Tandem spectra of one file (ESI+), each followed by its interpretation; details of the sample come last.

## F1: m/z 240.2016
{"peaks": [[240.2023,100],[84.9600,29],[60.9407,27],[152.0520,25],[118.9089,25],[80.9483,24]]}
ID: Not annotated. RT = 11.8 min Energy setting: 35.

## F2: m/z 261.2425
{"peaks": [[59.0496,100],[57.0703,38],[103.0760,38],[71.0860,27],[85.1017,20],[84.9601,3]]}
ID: Likely formula C15H32O3 ([M+H]+, ion C15H33O3+). (p = 0.97). RT = 12.0 min Energy setting: 35.
Structure candidates for C15H32O3 [M+H]+, most likely first: 1-[2-(2-methoxyethoxy)ethoxy]decane, CCCCCCCCCCOCCOCCOC, p=0.45; something else, p=0.55
Fragment ions: 57.0703 C4H9+; 59.0496 C3H7O+; 71.0860 C5H11+ (C10H22O3 lost); 85.1017 C6H13+ (C9H20O3 lost); 103.0760 C5H11O2+ (C10H22O lost)

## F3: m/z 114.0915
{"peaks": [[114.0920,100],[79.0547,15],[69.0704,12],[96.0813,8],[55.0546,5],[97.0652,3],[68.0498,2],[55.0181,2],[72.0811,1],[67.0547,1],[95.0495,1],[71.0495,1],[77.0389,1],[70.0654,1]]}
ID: The ion is C6H12NO+. (p = 1.00). RT = 11.9 min Energy setting: 35.
Fragment ions: 55.0181 C3H3O+ (C3H9N lost); 55.0546 C4H7+ (C2H5NO lost); 67.0547 C5H7+ (CH5NO lost); 68.0498 C4H6N+ (C2H6O lost); 69.0704 C5H9+ (CH3NO lost); 70.0654 C4H8N+ (C2H4O lost); 71.0495 C4H7O+ (C2H5N lost); 72.0811 C4H10N+ (C2H2O lost); 79.0547 C6H7+ (H2O + NH3 lost); 96.0813 C6H10N+ (H2O lost); 97.0652 C6H9O+ (NH3 lost); 114.0920 C6H12NO+ precursor

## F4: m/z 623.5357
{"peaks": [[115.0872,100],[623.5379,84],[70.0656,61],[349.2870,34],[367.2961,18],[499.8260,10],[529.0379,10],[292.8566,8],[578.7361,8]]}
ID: The ion is C37H71N2O5+. (p = 0.97). RT = 12.0 min Energy setting: 35.
Fragment ions: 70.0656 C4H8N+; 115.0872 C5H11N2O+; 349.2870 C21H37N2O2+; 367.2961 C21H39N2O3+; 623.5379 C37H71N2O5+ precursor

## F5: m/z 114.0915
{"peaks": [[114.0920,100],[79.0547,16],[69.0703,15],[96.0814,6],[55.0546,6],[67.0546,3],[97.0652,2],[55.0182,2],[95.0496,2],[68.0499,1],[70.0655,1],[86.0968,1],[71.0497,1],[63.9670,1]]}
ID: The ion is C6H12NO+. (p = 1.00). RT = 12.0 min Energy setting: 35.
Fragment ions: 55.0182 C3H3O+ (C3H9N lost); 55.0546 C4H7+ (C2H5NO lost); 67.0546 C5H7+ (CH5NO lost); 68.0499 C4H6N+ (C2H6O lost); 69.0703 C5H9+ (CH3NO lost); 70.0655 C4H8N+ (C2H4O lost); 71.0497 C4H7O+ (C2H5N lost); 79.0547 C6H7+ (H2O + NH3 lost); 86.0968 C5H12N+ (CO lost); 96.0814 C6H10N+ (H2O lost); 97.0652 C6H9O+ (NH3 lost); 114.0920 C6H12NO+ precursor

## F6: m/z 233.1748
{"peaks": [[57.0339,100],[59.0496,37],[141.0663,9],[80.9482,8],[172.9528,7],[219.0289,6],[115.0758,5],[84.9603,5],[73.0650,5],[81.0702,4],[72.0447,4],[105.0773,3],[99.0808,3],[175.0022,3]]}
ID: The ion is C12H25O4+. (p = 0.98). RT = 11.9 min Energy setting: 35.
Structure candidates, most likely first: C=CCOCC(C)OCC(C)OCC(C)O as [M+H]+, p=0.05; Tetrapropylene glycol, CC(O)COC(C)COC(C)COC(C)CO as [M+H-H2O]+, p=0.05; something else, p=0.90
Fragment ions: 57.0339 C3H5O+ (C9H20O3 lost); 59.0496 C3H7O+ (C9H18O3 lost); 73.0650 C4H9O+ (C8H16O3 lost); 81.0702 C6H9+ (C6H16O4 lost); 115.0758 C6H11O2+ (C6H14O2 lost)

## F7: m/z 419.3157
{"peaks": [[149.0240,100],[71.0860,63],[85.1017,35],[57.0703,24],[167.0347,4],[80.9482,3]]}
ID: Level 4: C26H42O4 | [M+H]+. RT = 11.8 min Energy setting: 35.
Fragment ions: 57.0703 C4H9+; 71.0860 C5H11+; 85.1017 C6H13+; 149.0240 C8H5O3+

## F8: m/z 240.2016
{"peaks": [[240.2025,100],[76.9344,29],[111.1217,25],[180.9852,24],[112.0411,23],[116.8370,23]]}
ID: Not annotated. RT = 12.0 min Energy setting: 35.

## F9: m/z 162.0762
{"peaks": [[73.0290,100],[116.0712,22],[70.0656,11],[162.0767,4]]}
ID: The ion is C6H12NO4+. (p = 0.99). RT = 11.8 min Energy setting: 35.
Fragment ions: 70.0656 C4H8N+ (C2H4O4 lost); 73.0290 C3H5O2+ (C3H7NO2 lost); 116.0712 C5H10NO2+ (CH2O2 lost); 162.0767 C6H12NO4+ precursor

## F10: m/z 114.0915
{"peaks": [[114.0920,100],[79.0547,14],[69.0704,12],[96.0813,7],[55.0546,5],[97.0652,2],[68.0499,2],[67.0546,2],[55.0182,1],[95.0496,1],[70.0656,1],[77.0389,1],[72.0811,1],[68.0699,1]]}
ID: The ion is C6H12NO+. (p = 1.00). RT = 11.8 min Energy setting: 35.
Fragment ions: 55.0182 C3H3O+ (C3H9N lost); 55.0546 C4H7+ (C2H5NO lost); 67.0546 C5H7+ (CH5NO lost); 68.0499 C4H6N+ (C2H6O lost); 69.0704 C5H9+ (CH3NO lost); 70.0656 C4H8N+ (C2H4O lost); 72.0811 C4H10N+ (C2H2O lost); 79.0547 C6H7+ (H2O + NH3 lost); 96.0813 C6H10N+ (H2O lost); 97.0652 C6H9O+ (NH3 lost); 114.0920 C6H12NO+ precursor

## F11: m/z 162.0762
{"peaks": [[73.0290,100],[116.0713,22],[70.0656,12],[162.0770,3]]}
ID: The ion is C6H12NO4+. (p = 0.99). RT = 12.0 min Energy setting: 35.
Fragment ions: 70.0656 C4H8N+ (C2H4O4 lost); 73.0290 C3H5O2+ (C3H7NO2 lost); 116.0713 C5H10NO2+ (CH2O2 lost); 162.0770 C6H12NO4+ precursor

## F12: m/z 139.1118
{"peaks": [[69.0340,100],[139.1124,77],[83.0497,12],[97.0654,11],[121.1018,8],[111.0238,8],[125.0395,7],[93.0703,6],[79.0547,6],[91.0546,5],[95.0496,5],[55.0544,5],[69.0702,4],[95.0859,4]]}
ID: Tentative: Isophorone (C9H14O, [M+H]+), CC1=CC(=O)CC(C)(C)C1, or a close isomer. RT = 11.9 min Energy setting: 35.
Fragment ions: 55.0544 C4H7+ (C5H8O lost); 69.0340 C4H5O+ (C5H10 lost); 79.0547 C6H7+ (C3H8O lost); 83.0497 C5H7O+ (C4H8 lost); 91.0546 C7H7+ (C2H8O lost); 93.0703 C7H9+ (C2H6O lost); 95.0859 C7H11+ (C2H4O lost); 97.0654 C6H9O+ (C3H6 lost); 121.1018 C9H13+ (H2O lost); 139.1124 C9H15O+ precursor

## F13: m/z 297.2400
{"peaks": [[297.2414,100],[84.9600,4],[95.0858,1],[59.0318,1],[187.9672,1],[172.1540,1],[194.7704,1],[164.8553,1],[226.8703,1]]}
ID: Not annotated. RT = 12.0 min Energy setting: 35.

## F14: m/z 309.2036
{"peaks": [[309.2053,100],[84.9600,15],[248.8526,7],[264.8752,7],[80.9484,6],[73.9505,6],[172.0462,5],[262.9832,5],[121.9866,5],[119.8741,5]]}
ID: No annotation. RT = 12.0 min Energy setting: 35.

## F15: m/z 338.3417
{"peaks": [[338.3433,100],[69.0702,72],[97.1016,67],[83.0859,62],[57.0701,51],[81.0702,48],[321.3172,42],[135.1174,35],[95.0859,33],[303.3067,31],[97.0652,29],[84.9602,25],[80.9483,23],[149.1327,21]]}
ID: Level 3: C22H43NO | [M+H]+ | FA 22:1 amide or isomer. RT = 11.9 min Energy setting: 35.
Fragment ions: 57.0701 C4H9+; 69.0702 C5H9+; 81.0702 C6H9+; 83.0859 C6H11+; 95.0859 C7H11+; 97.1016 C7H13+; 135.1174 C10H15+; 149.1327 C11H17+ (C11H27NO lost); 303.3067 C22H39+ (H2O + NH3 lost); 321.3172 C22H41O+ (NH3 lost); 338.3433 C22H44NO+ precursor

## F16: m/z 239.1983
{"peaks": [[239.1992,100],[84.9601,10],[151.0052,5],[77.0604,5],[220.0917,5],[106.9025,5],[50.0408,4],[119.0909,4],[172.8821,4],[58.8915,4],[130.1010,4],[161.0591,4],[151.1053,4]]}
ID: Not annotated. RT = 12.0 min Energy setting: 35.

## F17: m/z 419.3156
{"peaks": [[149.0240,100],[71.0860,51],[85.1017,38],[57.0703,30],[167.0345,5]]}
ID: Level 4: C26H42O4 | [M+H]+. RT = 12.0 min Energy setting: 35.
Fragment ions: 57.0703 C4H9+; 71.0860 C5H11+; 85.1017 C6H13+; 149.0240 C8H5O3+; 167.0345 C8H7O4+

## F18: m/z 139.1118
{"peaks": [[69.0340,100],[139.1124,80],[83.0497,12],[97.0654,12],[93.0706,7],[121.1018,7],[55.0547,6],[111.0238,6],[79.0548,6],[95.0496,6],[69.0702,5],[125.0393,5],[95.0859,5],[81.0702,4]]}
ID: C9H14O, seen as [M+H]+. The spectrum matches Isophorone, CC1=CC(=O)CC(C)(C)C1 (MSI level 2). RT = 11.8 min Energy setting: 35.
Fragment ions: 55.0547 C4H7+ (C5H8O lost); 69.0340 C4H5O+ (C5H10 lost); 79.0548 C6H7+ (C3H8O lost); 81.0702 C6H9+ (C3H6O lost); 83.0497 C5H7O+ (C4H8 lost); 93.0706 C7H9+ (C2H6O lost); 95.0496 C6H7O+ (C3H8 lost); 95.0859 C7H11+ (C2H4O lost); 97.0654 C6H9O+ (C3H6 lost); 121.1018 C9H13+ (H2O lost); 139.1124 C9H15O+ precursor

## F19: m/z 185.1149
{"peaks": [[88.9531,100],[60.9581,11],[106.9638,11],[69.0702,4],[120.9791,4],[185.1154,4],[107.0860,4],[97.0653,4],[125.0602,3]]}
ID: Unknown. RT = 11.9 min Energy setting: 35.

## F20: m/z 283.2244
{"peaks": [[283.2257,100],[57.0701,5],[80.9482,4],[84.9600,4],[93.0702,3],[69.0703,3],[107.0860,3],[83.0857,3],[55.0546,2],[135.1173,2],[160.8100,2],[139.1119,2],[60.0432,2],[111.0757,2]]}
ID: Likely formula C15H32O3 ([M+Na]+, ion C15H32NaO3+). Class: Organooxygen compounds. This ion alone may not settle the call. (p = 0.90). RT = 11.9 min Energy setting: 35.
Fragment ions: 55.0546 C4H7+; 57.0701 C4H9+; 69.0703 C5H9+; 83.0857 C6H11+; 93.0702 C7H9+ (C8H23NaO3 lost); 107.0860 C8H11+ (C7H21NaO3 lost); 135.1173 C10H15+ (C5H17NaO3 lost); 139.1119 C9H15O+ (C6H17NaO2 lost); 283.2257 C15H32NaO3+ precursor

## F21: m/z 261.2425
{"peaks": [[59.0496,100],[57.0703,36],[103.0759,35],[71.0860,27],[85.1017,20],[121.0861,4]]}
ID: Likely formula C15H32O3 ([M+H]+, ion C15H33O3+). (p = 0.97). RT = 11.9 min Energy setting: 35.
Structure candidates for C15H32O3 [M+H]+, most likely first: 1-[2-(2-methoxyethoxy)ethoxy]decane, CCCCCCCCCCOCCOCCOC, p=0.45; something else, p=0.55
Fragment ions: 57.0703 C4H9+; 59.0496 C3H7O+; 71.0860 C5H11+ (C10H22O3 lost); 85.1017 C6H13+ (C9H20O3 lost); 103.0759 C5H11O2+ (C10H22O lost)

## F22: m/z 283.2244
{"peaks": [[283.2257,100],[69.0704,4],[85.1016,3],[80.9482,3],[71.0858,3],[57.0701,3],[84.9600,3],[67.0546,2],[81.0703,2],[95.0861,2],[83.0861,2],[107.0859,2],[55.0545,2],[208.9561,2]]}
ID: Likely formula C15H32O3 ([M+Na]+, ion C15H32NaO3+). This ion alone may not settle the call. (p = 0.90). RT = 11.9 min Energy setting: 35.
Fragment ions: 55.0545 C4H7+; 57.0701 C4H9+; 67.0546 C5H7+; 69.0704 C5H9+; 71.0858 C5H11+; 81.0703 C6H9+; 83.0861 C6H11+; 85.1016 C6H13+ (C9H19NaO3 lost); 95.0861 C7H11+ (C8H21NaO3 lost); 107.0859 C8H11+ (C7H21NaO3 lost); 283.2257 C15H32NaO3+ precursor

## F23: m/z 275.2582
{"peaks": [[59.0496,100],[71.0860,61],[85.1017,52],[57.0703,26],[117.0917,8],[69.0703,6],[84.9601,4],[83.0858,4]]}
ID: Likely formula C16H34O3 ([M+H]+, ion C16H35O3+). (p = 0.99). RT = 12.0 min Energy setting: 35.
Structure candidates for C16H34O3 [M+H]+, most likely first: 1-(1-decoxypropan-2-yloxy)propan-2-ol, CCCCCCCCCCOCC(C)OCC(C)O, p=0.11; CC(C)CCCC(C)CCOCC(C)OCC(C)O (in silico), p=0.08; something else, p=0.81
Fragment ions: 57.0703 C4H9+; 59.0496 C3H7O+; 69.0703 C5H9+; 71.0860 C5H11+; 85.1017 C6H13+ (C10H22O3 lost); 117.0917 C6H13O2+ (C10H22O lost)

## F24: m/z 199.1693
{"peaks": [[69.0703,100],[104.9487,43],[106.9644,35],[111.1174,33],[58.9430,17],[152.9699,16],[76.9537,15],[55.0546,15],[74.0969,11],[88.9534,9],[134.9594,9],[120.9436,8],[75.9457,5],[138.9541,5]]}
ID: The ion is C12H23O2+. (p = 1.00). RT = 12.0 min Energy setting: 35.
Fragment ions: 55.0546 C4H7+ (C8H16O2 lost); 69.0703 C5H9+ (C7H14O2 lost); 111.1174 C8H15+ (C4H8O2 lost)

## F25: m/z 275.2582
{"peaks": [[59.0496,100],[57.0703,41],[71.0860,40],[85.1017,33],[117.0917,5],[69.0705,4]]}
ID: Likely formula C16H34O3 ([M+H]+, ion C16H35O3+). (p = 0.99). RT = 11.9 min Energy setting: 35.
Structure candidates for C16H34O3 [M+H]+, most likely first: 1-(1-decoxypropan-2-yloxy)propan-2-ol, CCCCCCCCCCOCC(C)OCC(C)O, p=0.11; CC(C)CCCC(C)CCOCC(C)OCC(C)O (in silico), p=0.08; something else, p=0.81
Fragment ions: 57.0703 C4H9+; 59.0496 C3H7O+; 71.0860 C5H11+; 85.1017 C6H13+ (C10H22O3 lost); 117.0917 C6H13O2+ (C10H22O lost)

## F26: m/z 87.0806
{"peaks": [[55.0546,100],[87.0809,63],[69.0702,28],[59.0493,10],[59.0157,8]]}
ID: Likely formula C5H10O ([M+H]+, ion C5H11O+). Class: Organooxygen compounds. (p = 0.99). RT = 11.9 min Energy setting: 35.
Structure candidates for C5H10O [M+H]+, most likely first: Pentanal, CCCCC=O, p=0.06; 2-Pentanone, CCCC(C)=O, p=0.05; Isovaleraldehyde, CC(C)CC=O, p=0.05; something else, p=0.84
Fragment ions: 55.0546 C4H7+ (CH4O lost); 59.0493 C3H7O+ (C2H4 lost); 69.0702 C5H9+ (H2O lost); 87.0809 C5H11O+ precursor

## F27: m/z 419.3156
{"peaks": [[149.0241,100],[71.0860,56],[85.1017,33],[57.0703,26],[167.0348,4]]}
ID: Level 4: C26H42O4 | [M+H]+. RT = 11.9 min Energy setting: 35.
Fragment ions: 57.0703 C4H9+; 71.0860 C5H11+; 85.1017 C6H13+; 149.0241 C8H5O3+; 167.0348 C8H7O4+

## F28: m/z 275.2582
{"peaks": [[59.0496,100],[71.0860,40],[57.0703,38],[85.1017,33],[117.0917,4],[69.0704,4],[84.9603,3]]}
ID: Likely formula C16H34O3 ([M+H]+, ion C16H35O3+). (p = 0.99). RT = 11.8 min Energy setting: 35.
Structure candidates for C16H34O3 [M+H]+, most likely first: 1-(1-decoxypropan-2-yloxy)propan-2-ol, CCCCCCCCCCOCC(C)OCC(C)O, p=0.11; CC(C)CCCC(C)CCOCC(C)OCC(C)O (in silico), p=0.08; something else, p=0.81
Fragment ions: 57.0703 C4H9+; 59.0496 C3H7O+; 71.0860 C5H11+; 85.1017 C6H13+ (C10H22O3 lost)

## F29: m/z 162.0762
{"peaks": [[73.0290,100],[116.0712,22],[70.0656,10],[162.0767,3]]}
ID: The ion is C6H12NO4+. (p = 0.99). RT = 11.9 min Energy setting: 35.
Fragment ions: 70.0656 C4H8N+ (C2H4O4 lost); 73.0290 C3H5O2+ (C3H7NO2 lost); 116.0712 C5H10NO2+ (CH2O2 lost); 162.0767 C6H12NO4+ precursor

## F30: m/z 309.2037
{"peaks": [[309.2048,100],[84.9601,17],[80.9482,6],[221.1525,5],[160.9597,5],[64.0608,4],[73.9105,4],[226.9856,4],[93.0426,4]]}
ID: No annotation. RT = 11.8 min Energy setting: 35.

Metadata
Species: Vibrio cholerae
Instrument: Thermo Fusion Orbitrap
Study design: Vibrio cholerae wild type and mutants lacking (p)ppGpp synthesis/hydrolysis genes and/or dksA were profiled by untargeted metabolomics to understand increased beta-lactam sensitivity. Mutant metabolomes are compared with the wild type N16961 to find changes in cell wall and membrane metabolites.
Strain: N16961 background
Method: rp pos
Material: bacterial cells
Genotype: wild type
Title: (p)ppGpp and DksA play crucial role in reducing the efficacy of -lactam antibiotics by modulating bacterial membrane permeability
